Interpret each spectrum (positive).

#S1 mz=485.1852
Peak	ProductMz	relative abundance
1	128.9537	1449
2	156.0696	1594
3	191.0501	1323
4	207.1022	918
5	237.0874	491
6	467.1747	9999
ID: Unknown. Elutes at 365 s.

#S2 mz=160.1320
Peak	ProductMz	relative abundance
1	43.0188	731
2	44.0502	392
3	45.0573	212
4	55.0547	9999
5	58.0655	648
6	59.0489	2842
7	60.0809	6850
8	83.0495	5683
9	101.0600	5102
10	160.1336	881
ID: The precursor loses C3H9N (trimethylamine) to 101.0600. Marker ions: 60.0809 protonated trimethylamine. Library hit: 5-Aminovaleric acid betaine; C8H18NO2; [M]+; C[N+](C)(C)CCCCC(=O)O. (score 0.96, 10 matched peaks). Elutes at 366 s.

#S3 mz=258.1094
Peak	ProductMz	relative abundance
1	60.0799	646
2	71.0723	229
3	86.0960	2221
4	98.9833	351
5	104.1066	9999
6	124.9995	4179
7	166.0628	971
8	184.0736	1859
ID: Peaks explained: 124.9995 C2H6O4P+, 104.1066 C5H14NO+, 86.0960 C5H12N+. C8H20NO6P, seen as [M+H]+. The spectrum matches Glycero-3-phosphocholine, C[N+](C)(C)CCOP(=O)([O-])OCC(O)CO (MSI level 2). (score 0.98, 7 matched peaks). Elutes at 367 s.

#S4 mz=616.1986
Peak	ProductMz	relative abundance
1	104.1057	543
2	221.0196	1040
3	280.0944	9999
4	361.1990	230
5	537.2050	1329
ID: No confident match or formula. Elutes at 367 s.

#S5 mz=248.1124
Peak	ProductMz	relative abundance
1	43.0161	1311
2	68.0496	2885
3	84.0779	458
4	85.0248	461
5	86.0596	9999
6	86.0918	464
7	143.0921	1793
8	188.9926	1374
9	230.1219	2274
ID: Main product ions: 86.0596 C4H8NO+, 68.0496 C4H6N+. C10H18NO6+; most likely C10H17NO6 as [M+H]+. No structure assigned. Elutes at 368 s.
Candidates for C10H17NO6 [M+H]+, with the chance of each: Linamarin, CC(C)(C#N)OC1OC(CO)C(O)C(O)C1O 26%; N#CCCCOC1(CO)OCC(O)C(O)C1O 3%; not listed 71%

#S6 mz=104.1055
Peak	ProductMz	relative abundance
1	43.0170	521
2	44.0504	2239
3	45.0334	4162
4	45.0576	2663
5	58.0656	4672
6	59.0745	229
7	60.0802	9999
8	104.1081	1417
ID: Fragment formulas: 60.0802 C3H10N+, 58.0656 C3H8N+, 45.0334 C2H5O+, 44.0504 C2H6N+. [M]+, C5H14NO, C[N+](C)(C)CCO, Choline [level 2]. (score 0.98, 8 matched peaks) Co-elutes with S3, which gives this ion as a fragment: possibly formed in the source. Elutes at 368 s.

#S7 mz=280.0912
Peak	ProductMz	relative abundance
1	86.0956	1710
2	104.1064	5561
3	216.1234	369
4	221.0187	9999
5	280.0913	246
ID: Assigned ions: 221.0187 C5H11NaO6P+, 104.1064 C5H14NO+. [M+Na]+, C8H20NO6P, C[N+](C)(C)CCOP(=O)([O-])OCC(O)CO, Glycero-3-phosphocholine [level 2] Co-elutes with S4, which gives this ion as a fragment: possibly formed in the source. Elutes at 368 s.

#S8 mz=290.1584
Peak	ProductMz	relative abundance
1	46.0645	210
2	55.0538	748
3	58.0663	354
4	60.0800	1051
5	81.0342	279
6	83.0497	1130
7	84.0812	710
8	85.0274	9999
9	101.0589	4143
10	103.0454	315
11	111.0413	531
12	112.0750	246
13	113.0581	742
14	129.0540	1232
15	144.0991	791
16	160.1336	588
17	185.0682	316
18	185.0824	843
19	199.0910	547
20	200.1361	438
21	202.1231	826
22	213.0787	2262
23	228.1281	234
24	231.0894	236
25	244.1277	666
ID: Main product ions: 101.0589 C5H9O2+, 85.0274 C4H5O2+. Fragments are those of a acylcarnitine. Mass fits CAR 6:1;O2, C13H23NO6, as [M+H]+. Elutes at 369 s.

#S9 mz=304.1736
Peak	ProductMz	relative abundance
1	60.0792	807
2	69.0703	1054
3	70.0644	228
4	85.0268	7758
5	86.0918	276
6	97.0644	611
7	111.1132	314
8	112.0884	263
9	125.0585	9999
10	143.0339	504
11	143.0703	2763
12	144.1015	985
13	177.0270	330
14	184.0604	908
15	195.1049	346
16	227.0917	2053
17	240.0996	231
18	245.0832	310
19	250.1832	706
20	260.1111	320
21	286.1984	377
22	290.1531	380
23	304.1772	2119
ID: Peaks explained: 227.0917 C11H15O5+, 143.0703 C7H11O3+, 125.0585 C7H9O2+, 85.0268 C4H5O2+. Fragments are those of a acylcarnitine. Mass fits CAR 7:1;O2, C14H25NO6, as [M+H]+. Elutes at 369 s.

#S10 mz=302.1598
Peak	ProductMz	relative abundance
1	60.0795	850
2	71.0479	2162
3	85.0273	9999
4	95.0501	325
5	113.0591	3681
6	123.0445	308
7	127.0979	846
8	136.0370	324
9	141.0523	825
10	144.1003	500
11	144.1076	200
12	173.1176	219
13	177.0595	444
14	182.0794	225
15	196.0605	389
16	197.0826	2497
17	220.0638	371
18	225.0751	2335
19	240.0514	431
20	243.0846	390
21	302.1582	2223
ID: Fragments are those of a acylcarnitine. Mass fits CAR 7:2;O2, C14H23NO6, as [M+H]+. Elutes at 372 s.

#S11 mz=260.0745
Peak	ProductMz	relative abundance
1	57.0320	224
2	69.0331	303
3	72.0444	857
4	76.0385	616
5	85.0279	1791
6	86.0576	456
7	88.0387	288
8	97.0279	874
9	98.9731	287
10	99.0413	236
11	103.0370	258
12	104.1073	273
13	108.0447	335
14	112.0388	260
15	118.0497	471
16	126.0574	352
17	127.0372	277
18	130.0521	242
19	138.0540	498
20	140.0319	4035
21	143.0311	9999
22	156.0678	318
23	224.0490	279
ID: C8H15NNaO7+; most likely C8H15NO7 as [M+Na]+. No structure assigned. Another ion of the same compound would help confirm this. Elutes at 372 s.

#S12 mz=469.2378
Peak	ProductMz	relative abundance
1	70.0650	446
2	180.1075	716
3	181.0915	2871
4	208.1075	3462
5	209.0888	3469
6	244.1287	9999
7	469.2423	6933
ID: Fragments: 244.1287 C10H18N3O4+, 208.1075 C10H14N3O2+, 181.0915 C4H13N4O4+, 70.0650 C4H8N+. Composition C20H33N6O7+; not identified further. Elutes at 374 s.

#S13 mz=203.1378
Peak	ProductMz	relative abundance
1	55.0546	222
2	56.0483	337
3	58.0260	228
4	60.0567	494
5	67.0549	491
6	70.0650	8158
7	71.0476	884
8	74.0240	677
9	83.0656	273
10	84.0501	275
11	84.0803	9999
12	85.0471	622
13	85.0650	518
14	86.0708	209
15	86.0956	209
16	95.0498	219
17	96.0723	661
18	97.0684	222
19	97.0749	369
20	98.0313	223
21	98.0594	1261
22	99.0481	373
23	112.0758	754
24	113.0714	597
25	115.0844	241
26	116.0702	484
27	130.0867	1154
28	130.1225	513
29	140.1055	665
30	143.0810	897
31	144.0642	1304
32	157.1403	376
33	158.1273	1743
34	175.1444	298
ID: Fragment formulas: 144.0642 C6H10NO3+, 143.0810 C6H11N2O2+, 130.0867 C6H12NO2+, 98.0594 C5H8NO+, 84.0803 C5H10N+, 70.0650 C4H8N+. Composition C9H19N2O3+; not identified further. Elutes at 375 s.

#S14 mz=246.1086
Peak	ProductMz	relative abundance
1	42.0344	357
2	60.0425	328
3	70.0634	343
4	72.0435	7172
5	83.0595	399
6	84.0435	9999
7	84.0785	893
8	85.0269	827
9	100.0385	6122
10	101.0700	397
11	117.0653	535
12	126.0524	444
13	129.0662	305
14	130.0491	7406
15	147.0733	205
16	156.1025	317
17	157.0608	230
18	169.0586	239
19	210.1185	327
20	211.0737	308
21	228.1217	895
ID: Peaks explained: 130.0491 C5H8NO3+, 100.0385 C4H6NO2+, 84.0435 C4H6NO+, 72.0435 C3H6NO+. C9H16N3O5+; most likely C9H15N3O5 as [M+H]+. No structure assigned. Elutes at 375 s.

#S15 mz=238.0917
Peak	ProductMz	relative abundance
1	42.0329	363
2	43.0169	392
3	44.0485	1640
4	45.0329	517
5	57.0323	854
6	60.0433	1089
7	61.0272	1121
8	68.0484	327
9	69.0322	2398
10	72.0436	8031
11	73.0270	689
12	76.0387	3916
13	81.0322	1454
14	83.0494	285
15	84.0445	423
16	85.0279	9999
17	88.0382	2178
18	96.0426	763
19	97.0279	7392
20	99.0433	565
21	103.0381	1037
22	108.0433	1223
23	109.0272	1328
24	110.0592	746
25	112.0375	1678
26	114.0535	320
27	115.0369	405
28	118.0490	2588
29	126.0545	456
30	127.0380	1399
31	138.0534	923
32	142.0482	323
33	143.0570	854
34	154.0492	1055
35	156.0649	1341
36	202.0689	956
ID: Assigned ions: 118.0490 C4H8NO3+, 97.0279 C5H5O2+, 85.0279 C4H5O2+, 76.0387 C2H6NO2+, 72.0436 C3H6NO+, 69.0322 C4H5O+. C8H16NO7+; most likely C8H15NO7 as [M+H]+. No structure assigned. Elutes at 376 s.
Candidates for C8H15NO7 [M+H]+, with the chance of each: O=C(O)CNC1OC(CO)C(O)C(O)C1O 18%; O=C(O)CNC(CO)C(=O)C(O)C(O)CO (in silico) 4%; N-(1-deoxy-fructopyranos-1-yl)glycine betaine, O=C(O)CNCC1(O)OCC(O)C(O)C1O 4%; not listed 74%

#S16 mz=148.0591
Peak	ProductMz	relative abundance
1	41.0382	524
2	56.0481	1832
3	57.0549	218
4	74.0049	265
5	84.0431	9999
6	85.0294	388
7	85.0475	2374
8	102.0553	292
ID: Peaks explained: 84.0431 C4H6NO+, 56.0481 C3H6N+, 41.0382 C3H5+. Putatively glutamic acid (C5H9NO4, [M+H]+): NC(CCC(=O)O)C(=O)O. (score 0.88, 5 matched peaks). Elutes at 377 s.

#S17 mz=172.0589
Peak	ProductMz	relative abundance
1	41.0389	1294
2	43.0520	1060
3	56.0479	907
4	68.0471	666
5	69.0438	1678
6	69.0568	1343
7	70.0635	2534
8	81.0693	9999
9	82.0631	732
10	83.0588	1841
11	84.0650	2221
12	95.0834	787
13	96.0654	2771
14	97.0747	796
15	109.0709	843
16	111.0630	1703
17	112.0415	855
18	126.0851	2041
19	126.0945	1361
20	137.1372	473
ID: Composition C7H10NO4+; not identified further. Another ion of the same compound would help confirm this. Elutes at 377 s.

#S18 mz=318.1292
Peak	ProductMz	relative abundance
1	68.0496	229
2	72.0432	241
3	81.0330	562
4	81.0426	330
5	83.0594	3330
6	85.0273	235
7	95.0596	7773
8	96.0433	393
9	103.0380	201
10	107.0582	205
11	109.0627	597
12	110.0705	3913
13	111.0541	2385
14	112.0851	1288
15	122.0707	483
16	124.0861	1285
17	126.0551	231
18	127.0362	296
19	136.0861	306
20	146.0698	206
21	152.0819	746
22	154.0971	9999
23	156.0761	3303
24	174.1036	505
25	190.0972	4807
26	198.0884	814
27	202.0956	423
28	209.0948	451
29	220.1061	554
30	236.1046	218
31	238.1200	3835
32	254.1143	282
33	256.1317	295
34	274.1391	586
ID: Fragments: 238.1200 C11H16N3O3+, 190.0972 C10H12N3O+, 154.0971 C7H12N3O+, 110.0705 C5H8N3+, 95.0596 C5H7N2+, 83.0594 C4H7N2+. C12H20N3O7+; most likely C12H19N3O7 as [M+H]+. No structure assigned. Elutes at 377 s.
Candidates for C12H19N3O7 [M+H]+, with the chance of each: O=CC(NC(Cc1cnc[nH]1)C(=O)O)C(O)C(O)C(O)CO (in silico) 14%; O=C(O)C(Cc1cnc[nH]1)NC1OC(CO)C(O)C(O)C1O 4%; not listed 82%

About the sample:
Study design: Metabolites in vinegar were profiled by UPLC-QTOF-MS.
Preparation in this study: UPLC-QTOF-MS of vinegar, positive mode.
Method: positive mode UPLC-QTOF
Run type: pooled QC
Data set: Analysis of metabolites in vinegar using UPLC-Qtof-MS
